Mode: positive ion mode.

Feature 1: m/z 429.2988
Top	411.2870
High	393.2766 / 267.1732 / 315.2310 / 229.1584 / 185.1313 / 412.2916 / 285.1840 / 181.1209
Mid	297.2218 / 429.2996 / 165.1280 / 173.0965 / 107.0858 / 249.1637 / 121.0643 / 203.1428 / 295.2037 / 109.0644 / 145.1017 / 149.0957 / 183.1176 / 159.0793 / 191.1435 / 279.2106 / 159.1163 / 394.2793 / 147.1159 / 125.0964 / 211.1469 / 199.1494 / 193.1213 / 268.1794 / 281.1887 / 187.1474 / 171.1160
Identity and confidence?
Composition C27H41O4+; not identified further. RT 8.1 min.
Peak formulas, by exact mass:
- 107.0858: C8H11+
- 109.0644: C7H9O+
- 121.0643: C8H9O+
- 125.0964: C8H13O+
- 145.1017: C11H13+
- 147.1159: C11H15+
- 149.0957: C10H13O+
- 159.0793: C11H11O+
- 159.1163: C12H15+
- 171.1160: C13H15+
- 173.0965: C12H13O+
- 181.1209: C11H17O2+
- 185.1313: C14H17+
- 187.1474: C14H19+
- 191.1435: C13H19O+
- 193.1213: C12H17O2+
- 203.1428: C14H19O+
- 211.1469: C16H19+
- 229.1584: C16H21O+
- 267.1732: C19H23O+
- 279.2106: C21H27+
- 281.1887: C20H25O+
- 285.1840: C19H25O2+
- 295.2037: C21H27O+
- 297.2218: C21H29O+
- 315.2310: C21H31O2+
- 393.2766: C27H37O2+ loss of 2 H2O
- 411.2870: C27H39O3+ loss of H2O
- 429.2996: precursor

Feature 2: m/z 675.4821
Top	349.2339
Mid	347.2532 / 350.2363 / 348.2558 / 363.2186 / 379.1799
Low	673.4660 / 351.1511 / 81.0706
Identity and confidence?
Unassigned. RT 8.2 min.

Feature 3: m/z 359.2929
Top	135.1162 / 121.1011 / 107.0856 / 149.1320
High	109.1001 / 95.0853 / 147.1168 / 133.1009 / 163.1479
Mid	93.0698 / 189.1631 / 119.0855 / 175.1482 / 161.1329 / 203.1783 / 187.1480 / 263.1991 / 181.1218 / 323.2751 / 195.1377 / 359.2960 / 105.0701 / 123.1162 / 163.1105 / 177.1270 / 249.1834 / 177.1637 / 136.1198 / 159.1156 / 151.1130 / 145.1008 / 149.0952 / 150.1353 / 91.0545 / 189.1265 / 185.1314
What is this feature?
Putatively Lithocholic acid (C24H40O3, [M+H-H2O]+): C(C)(CCC(=O)O)C1CCC2C3CCC4CC(O)CCC4(C)C3CCC12C. Belongs to Lipids and lipid-like molecules > Steroids and steroid derivatives. RT 8.4 min.
Peak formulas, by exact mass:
- 95.0853: C7H11+
- 105.0701: C8H9+
- 107.0856: C8H11+
- 109.1001: C8H13+
- 119.0855: C9H11+
- 121.1011: C9H13+
- 123.1162: C9H15+
- 133.1009: C10H13+
- 135.1162: C10H15+
- 145.1008: C11H13+
- 147.1168: C11H15+
- 149.0952: C10H13O+
- 149.1320: C11H17+
- 159.1156: C12H15+
- 161.1329: C12H17+
- 163.1105: C11H15O+
- 163.1479: C12H19+
- 175.1482: C13H19+
- 177.1270: C12H17O+
- 177.1637: C13H21+
- 181.1218: C11H17O2+
- 187.1480: C14H19+
- 189.1631: C14H21+
- 195.1377: C12H19O2+
- 203.1783: C15H23+
- 249.1834: C16H25O2+
- 263.1991: C17H27O2+ loss of C7H12
- 359.2960: precursor

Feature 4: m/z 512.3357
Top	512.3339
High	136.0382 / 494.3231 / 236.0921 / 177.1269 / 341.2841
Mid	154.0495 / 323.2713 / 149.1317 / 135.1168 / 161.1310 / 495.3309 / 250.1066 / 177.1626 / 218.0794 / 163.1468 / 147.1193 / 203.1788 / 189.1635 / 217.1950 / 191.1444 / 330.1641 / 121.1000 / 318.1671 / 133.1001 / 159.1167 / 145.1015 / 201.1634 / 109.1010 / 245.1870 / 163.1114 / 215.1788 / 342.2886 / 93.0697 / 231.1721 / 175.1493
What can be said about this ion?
Composition C31H46NO5+; not identified further. Likely class: Steroids and steroid derivatives. RT 8.5 min.
Peak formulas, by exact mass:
- 93.0697: C7H9+
- 109.1010: C8H13+
- 121.1000: C9H13+
- 133.1001: C10H13+
- 135.1168: C10H15+
- 136.0382: C7H6NO2+
- 145.1015: C11H13+
- 149.1317: C11H17+
- 154.0495: C7H8NO3+
- 159.1167: C12H15+
- 163.1114: C11H15O+
- 163.1468: C12H19+
- 177.1269: C12H17O+
- 177.1626: C13H21+
- 189.1635: C14H21+
- 201.1634: C15H21+
- 203.1788: C15H23+
- 215.1788: C16H23+
- 217.1950: C16H25+
- 236.0921: C12H14NO4+
- 250.1066: C13H16NO4+
- 323.2713: C24H35+
- 341.2841: C24H37O+
- 494.3231: C31H44NO4+ loss of H2O
- 495.3309: C31H45NO4+•
- 512.3339: precursor

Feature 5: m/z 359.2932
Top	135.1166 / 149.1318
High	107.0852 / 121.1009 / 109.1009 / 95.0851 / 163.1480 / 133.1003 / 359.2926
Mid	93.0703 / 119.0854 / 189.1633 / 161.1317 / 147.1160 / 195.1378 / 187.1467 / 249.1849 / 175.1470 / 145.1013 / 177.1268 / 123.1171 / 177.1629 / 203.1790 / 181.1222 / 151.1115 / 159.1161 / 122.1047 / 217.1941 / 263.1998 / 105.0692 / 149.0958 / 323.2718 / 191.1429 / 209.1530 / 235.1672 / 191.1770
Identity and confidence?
Composition C24H39O2+; not identified further. Likely class: Steroids and steroid derivatives. RT 8.8 min.
Peak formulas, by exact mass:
- 93.0703: C7H9+
- 95.0851: C7H11+
- 105.0692: C8H9+
- 107.0852: C8H11+
- 109.1009: C8H13+
- 119.0854: C9H11+
- 121.1009: C9H13+
- 123.1171: C9H15+
- 133.1003: C10H13+
- 135.1166: C10H15+
- 145.1013: C11H13+
- 147.1160: C11H15+
- 149.0958: C10H13O+
- 149.1318: C11H17+
- 151.1115: C10H15O+
- 159.1161: C12H15+
- 161.1317: C12H17+
- 163.1480: C12H19+
- 175.1470: C13H19+
- 177.1268: C12H17O+
- 177.1629: C13H21+
- 181.1222: C11H17O2+
- 187.1467: C14H19+
- 189.1633: C14H21+
- 191.1429: C13H19O+
- 195.1378: C12H19O2+
- 203.1790: C15H23+
- 209.1530: C13H21O2+
- 217.1941: C16H25+
- 249.1849: C16H25O2+
- 263.1998: C17H27O2+ loss of C7H12
- 323.2718: C24H35+ loss of 2 H2O
- 359.2926: precursor

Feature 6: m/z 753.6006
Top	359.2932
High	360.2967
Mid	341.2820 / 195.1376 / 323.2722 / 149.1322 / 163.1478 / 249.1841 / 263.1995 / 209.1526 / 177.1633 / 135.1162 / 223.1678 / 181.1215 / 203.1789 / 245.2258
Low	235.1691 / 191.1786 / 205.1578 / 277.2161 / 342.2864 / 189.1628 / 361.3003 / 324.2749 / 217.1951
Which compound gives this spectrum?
Composition C48H81O6+; not identified further. Likely class: Steroids and steroid derivatives. RT 8.8 min.
Peak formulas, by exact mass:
- 135.1162: C10H15+
- 149.1322: C11H17+
- 163.1478: C12H19+
- 177.1633: C13H21+
- 181.1215: C11H17O2+
- 191.1786: C14H23+
- 195.1376: C12H19O2+
- 203.1789: C15H23+
- 205.1578: C14H21O+
- 209.1526: C13H21O2+
- 223.1678: C14H23O2+
- 235.1691: C15H23O2+
- 245.2258: C18H29+
- 249.1841: C16H25O2+
- 263.1995: C17H27O2+
- 323.2722: C24H35+
- 341.2820: C24H37O+
- 359.2932: C24H39O2+

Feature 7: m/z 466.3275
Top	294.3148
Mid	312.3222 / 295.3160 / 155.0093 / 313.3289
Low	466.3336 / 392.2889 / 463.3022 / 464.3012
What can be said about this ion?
[M+H]+ of LPE O-18:1, C23H48NO6P; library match, given at the level the spectrum supports. Double-bond position and branching are not determined. (ether lysophosphatidylethanolamine). RT 8.8 min.
Peak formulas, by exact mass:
- 155.0093: C3H8O5P+
- 294.3148: C20H40N+
- 466.3336: precursor

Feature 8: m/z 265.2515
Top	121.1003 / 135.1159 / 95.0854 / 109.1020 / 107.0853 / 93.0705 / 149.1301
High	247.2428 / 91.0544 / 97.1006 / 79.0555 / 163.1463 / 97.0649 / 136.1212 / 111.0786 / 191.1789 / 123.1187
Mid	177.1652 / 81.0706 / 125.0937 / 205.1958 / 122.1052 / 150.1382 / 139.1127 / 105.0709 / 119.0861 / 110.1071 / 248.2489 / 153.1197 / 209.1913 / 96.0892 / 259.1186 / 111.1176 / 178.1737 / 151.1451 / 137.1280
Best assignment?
Composition C18H33O+; not identified further. Another ion of the same compound would help confirm this. RT 8.9 min.
Peak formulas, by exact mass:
- 81.0706: C6H9+
- 91.0544: C7H7+
- 93.0705: C7H9+
- 95.0854: C7H11+
- 97.0649: C6H9O+
- 97.1006: C7H13+
- 107.0853: C8H11+
- 119.0861: C9H11+
- 121.1003: C9H13+
- 135.1159: C10H15+
- 191.1789: C14H23+ loss of C4H10O

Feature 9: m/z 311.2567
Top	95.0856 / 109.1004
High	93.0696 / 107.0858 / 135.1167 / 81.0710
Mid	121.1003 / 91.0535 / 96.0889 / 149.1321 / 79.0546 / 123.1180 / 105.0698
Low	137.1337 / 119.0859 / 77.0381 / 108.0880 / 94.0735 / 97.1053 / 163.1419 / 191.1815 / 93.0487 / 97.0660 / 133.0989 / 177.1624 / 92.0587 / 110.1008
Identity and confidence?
Composition C19H35O3+; not identified further. Likely class: Fatty Acyls. RT 8.9 min.
Peak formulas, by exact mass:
- 77.0381: C6H5+
- 79.0546: C6H7+
- 91.0535: C7H7+
- 93.0696: C7H9+
- 95.0856: C7H11+
- 105.0698: C8H9+
- 107.0858: C8H11+
- 109.1004: C8H13+
- 119.0859: C9H11+
- 121.1003: C9H13+
- 135.1167: C10H15+
- 149.1321: C11H17+

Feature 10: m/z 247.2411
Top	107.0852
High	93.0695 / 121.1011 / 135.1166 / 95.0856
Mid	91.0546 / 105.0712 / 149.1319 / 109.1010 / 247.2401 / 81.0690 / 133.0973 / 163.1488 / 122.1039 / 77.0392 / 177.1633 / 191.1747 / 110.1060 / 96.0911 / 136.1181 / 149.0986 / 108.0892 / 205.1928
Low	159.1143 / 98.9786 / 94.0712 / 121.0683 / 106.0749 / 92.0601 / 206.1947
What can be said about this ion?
Composition C18H31+; not identified further. RT 8.9 min.
Peak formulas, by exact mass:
- 77.0392: C6H5+
- 81.0690: C6H9+
- 91.0546: C7H7+
- 93.0695: C7H9+
- 95.0856: C7H11+
- 107.0852: C8H11+
- 109.1010: C8H13+
- 121.1011: C9H13+
- 135.1166: C10H15+
- 149.1319: C11H17+ loss of C7H14
- 177.1633: C13H21+ loss of C5H10
- 247.2401: precursor

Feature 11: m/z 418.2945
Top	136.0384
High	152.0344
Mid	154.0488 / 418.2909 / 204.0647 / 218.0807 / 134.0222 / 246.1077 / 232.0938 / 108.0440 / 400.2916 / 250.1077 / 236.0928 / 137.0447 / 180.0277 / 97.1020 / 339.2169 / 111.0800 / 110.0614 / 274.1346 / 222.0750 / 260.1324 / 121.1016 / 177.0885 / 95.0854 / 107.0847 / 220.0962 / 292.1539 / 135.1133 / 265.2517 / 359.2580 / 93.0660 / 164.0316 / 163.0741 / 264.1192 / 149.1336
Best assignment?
Ion C25H40NO4+, likely [M+H]+ of C25H39NO4; structure open. Likely class: Benzene and substituted derivatives. RT 9.0 min.
Peak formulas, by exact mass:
- 95.0854: C7H11+
- 107.0847: C8H11+
- 108.0440: C6H6NO+
- 111.0800: C7H11O+
- 121.1016: C9H13+
- 136.0384: C7H6NO2+
- 152.0344: C7H6NO3+
- 154.0488: C7H8NO3+
- 163.0741: C10H11O2+
- 204.0647: C11H10NO3+
- 218.0807: C12H12NO3+
- 220.0962: C12H14NO3+
- 222.0750: C11H12NO4+
- 250.1077: C13H16NO4+
- 265.2517: C18H33O+
- 292.1539: C16H22NO4+
- 359.2580: C23H35O3+ loss of C2H5NO
- 418.2909: precursor

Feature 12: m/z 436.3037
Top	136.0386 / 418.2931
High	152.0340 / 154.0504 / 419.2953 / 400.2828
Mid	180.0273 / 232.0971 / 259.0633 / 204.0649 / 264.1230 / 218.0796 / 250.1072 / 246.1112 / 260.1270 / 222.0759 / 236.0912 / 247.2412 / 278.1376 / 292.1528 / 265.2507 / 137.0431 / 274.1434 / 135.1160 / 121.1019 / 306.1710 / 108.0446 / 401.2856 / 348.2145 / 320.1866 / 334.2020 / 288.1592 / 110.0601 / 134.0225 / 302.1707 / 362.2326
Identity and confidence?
Composition C25H42NO5+; not identified further. Likely class: Benzene and substituted derivatives. RT 9.0 min.
Peak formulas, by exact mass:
- 108.0446: C6H6NO+
- 110.0601: C6H8NO+
- 134.0225: C7H4NO2+
- 135.1160: C10H15+
- 136.0386: C7H6NO2+
- 152.0340: C7H6NO3+
- 154.0504: C7H8NO3+
- 204.0649: C11H10NO3+
- 222.0759: C11H12NO4+
- 232.0971: C13H14NO3+
- 236.0912: C12H14NO4+
- 247.2412: C18H31+
- 250.1072: C13H16NO4+
- 264.1230: C14H18NO4+
- 278.1376: C15H20NO4+
- 292.1528: C16H22NO4+
- 348.2145: C20H30NO4+ loss of C5H12O
- 362.2326: C21H32NO4+ loss of C4H10O
- 400.2828: C25H38NO3+ loss of 2 H2O
- 418.2931: C25H40NO4+ loss of H2O

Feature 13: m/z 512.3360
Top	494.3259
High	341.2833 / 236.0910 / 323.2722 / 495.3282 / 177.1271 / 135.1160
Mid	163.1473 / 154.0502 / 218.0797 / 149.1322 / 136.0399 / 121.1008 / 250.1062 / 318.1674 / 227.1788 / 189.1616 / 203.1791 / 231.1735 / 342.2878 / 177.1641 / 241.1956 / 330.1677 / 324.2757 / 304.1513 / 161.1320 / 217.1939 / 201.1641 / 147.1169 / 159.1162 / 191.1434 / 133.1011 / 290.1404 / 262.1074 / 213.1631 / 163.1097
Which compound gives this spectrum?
Composition C31H46NO5+; not identified further. Likely class: Steroids and steroid derivatives. RT 9.0 min.
Peak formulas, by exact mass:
- 121.1008: C9H13+
- 133.1011: C10H13+
- 135.1160: C10H15+
- 136.0399: C7H6NO2+
- 147.1169: C11H15+
- 149.1322: C11H17+
- 154.0502: C7H8NO3+
- 159.1162: C12H15+
- 161.1320: C12H17+
- 163.1473: C12H19+
- 177.1271: C12H17O+
- 177.1641: C13H21+
- 191.1434: C13H19O+
- 201.1641: C15H21+
- 203.1791: C15H23+
- 213.1631: C16H21+
- 217.1939: C16H25+
- 218.0797: C12H12NO3+
- 227.1788: C17H23+
- 231.1735: C16H23O+
- 236.0910: C12H14NO4+
- 250.1062: C13H16NO4+
- 262.1074: C14H16NO4+
- 323.2722: C24H35+
- 330.1677: C19H24NO4+
- 341.2833: C24H37O+
- 494.3259: C31H44NO4+ loss of H2O

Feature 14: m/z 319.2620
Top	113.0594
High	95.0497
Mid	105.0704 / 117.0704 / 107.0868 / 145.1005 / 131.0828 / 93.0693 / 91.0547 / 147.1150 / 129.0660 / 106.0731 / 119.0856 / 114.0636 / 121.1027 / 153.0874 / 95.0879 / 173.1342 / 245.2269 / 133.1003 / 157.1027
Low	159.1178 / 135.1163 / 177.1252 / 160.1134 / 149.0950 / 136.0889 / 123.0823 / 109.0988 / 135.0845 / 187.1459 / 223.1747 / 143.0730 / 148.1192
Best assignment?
Composition C21H35O2+; not identified further. RT 9.1 min.
Peak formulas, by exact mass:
- 91.0547: C7H7+
- 93.0693: C7H9+
- 95.0497: C6H7O+
- 105.0704: C8H9+
- 113.0594: C6H9O2+
- 117.0704: C9H9+
- 119.0856: C9H11+
- 133.1003: C10H13+
- 135.1163: C10H15+
- 145.1005: C11H13+
- 245.2269: C18H29+ loss of C3H6O2

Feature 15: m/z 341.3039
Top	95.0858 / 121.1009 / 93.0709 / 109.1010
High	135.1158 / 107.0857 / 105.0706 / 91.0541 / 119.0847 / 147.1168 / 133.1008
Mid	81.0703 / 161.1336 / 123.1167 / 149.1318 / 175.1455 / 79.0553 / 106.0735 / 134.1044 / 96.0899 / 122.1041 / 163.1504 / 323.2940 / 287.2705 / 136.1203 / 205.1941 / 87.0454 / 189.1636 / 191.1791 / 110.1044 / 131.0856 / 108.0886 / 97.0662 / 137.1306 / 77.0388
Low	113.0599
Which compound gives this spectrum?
Ion C21H41O3+, likely [M+H]+ of C21H40O3; structure open. RT 9.3 min.
Peak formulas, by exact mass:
- 77.0388: C6H5+
- 81.0703: C6H9+
- 91.0541: C7H7+
- 95.0858: C7H11+
- 107.0857: C8H11+
- 109.1010: C8H13+
- 113.0599: C6H9O2+
- 119.0847: C9H11+
- 121.1009: C9H13+
- 123.1167: C9H15+
- 131.0856: C10H11+
- 133.1008: C10H13+
- 135.1158: C10H15+
- 147.1168: C11H15+
- 149.1318: C11H17+
- 323.2940: C21H39O2+ loss of H2O

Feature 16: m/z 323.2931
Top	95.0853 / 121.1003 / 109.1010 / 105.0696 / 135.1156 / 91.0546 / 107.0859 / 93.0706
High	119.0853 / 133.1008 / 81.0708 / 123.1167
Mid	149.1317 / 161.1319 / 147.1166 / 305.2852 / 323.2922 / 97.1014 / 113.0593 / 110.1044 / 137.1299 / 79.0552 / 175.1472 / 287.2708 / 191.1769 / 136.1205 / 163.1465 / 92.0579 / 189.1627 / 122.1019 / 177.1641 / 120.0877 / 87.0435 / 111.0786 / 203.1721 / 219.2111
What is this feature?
Composition C21H39O2+; not identified further. RT 9.3 min.
Peak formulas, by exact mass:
- 87.0435: C4H7O2+
- 91.0546: C7H7+
- 93.0706: C7H9+
- 95.0853: C7H11+
- 97.1014: C7H13+
- 105.0696: C8H9+
- 107.0859: C8H11+
- 109.1010: C8H13+
- 113.0593: C6H9O2+
- 119.0853: C9H11+
- 121.1003: C9H13+
- 123.1167: C9H15+
- 133.1008: C10H13+
- 135.1156: C10H15+
- 147.1166: C11H15+
- 149.1317: C11H17+
- 161.1319: C12H17+
- 175.1472: C13H19+
- 177.1641: C13H21+
- 219.2111: C16H27+
- 323.2922: precursor

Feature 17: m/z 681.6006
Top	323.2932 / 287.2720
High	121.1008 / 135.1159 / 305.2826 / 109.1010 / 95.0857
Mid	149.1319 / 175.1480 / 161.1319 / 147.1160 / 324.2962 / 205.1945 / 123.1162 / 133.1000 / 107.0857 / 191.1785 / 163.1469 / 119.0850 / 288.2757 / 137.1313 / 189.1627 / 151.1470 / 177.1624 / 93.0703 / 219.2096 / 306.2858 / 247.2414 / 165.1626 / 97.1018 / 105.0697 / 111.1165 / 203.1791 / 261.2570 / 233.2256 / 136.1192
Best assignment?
Composition C42H81O6+; not identified further. RT 9.3 min.
Peak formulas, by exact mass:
- 93.0703: C7H9+
- 95.0857: C7H11+
- 97.1018: C7H13+
- 105.0697: C8H9+
- 107.0857: C8H11+
- 109.1010: C8H13+
- 111.1165: C8H15+
- 119.0850: C9H11+
- 121.1008: C9H13+
- 123.1162: C9H15+
- 133.1000: C10H13+
- 135.1159: C10H15+
- 137.1313: C10H17+
- 147.1160: C11H15+
- 149.1319: C11H17+
- 151.1470: C11H19+
- 161.1319: C12H17+
- 163.1469: C12H19+
- 165.1626: C12H21+
- 175.1480: C13H19+
- 177.1624: C13H21+
- 189.1627: C14H21+
- 191.1785: C14H23+
- 203.1791: C15H23+
- 205.1945: C15H25+
- 219.2096: C16H27+
- 233.2256: C17H29+
- 247.2414: C18H31+
- 261.2570: C19H33+
- 287.2720: C21H35+
- 305.2826: C21H37O+
- 323.2932: C21H39O2+

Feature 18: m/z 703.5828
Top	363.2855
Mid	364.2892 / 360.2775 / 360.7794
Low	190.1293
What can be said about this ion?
Composition C42H80NaO6+; not identified further. Another ion of the same compound would help confirm this. RT 9.3 min.
Peak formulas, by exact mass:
- 363.2855: C21H40NaO3+

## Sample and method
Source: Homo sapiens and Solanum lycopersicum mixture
Acquired on: maXis
Extract: 70/30 methanol/water, SPE Oasis HLB
Material: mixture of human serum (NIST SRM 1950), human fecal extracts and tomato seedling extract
Serum percent: 0
Data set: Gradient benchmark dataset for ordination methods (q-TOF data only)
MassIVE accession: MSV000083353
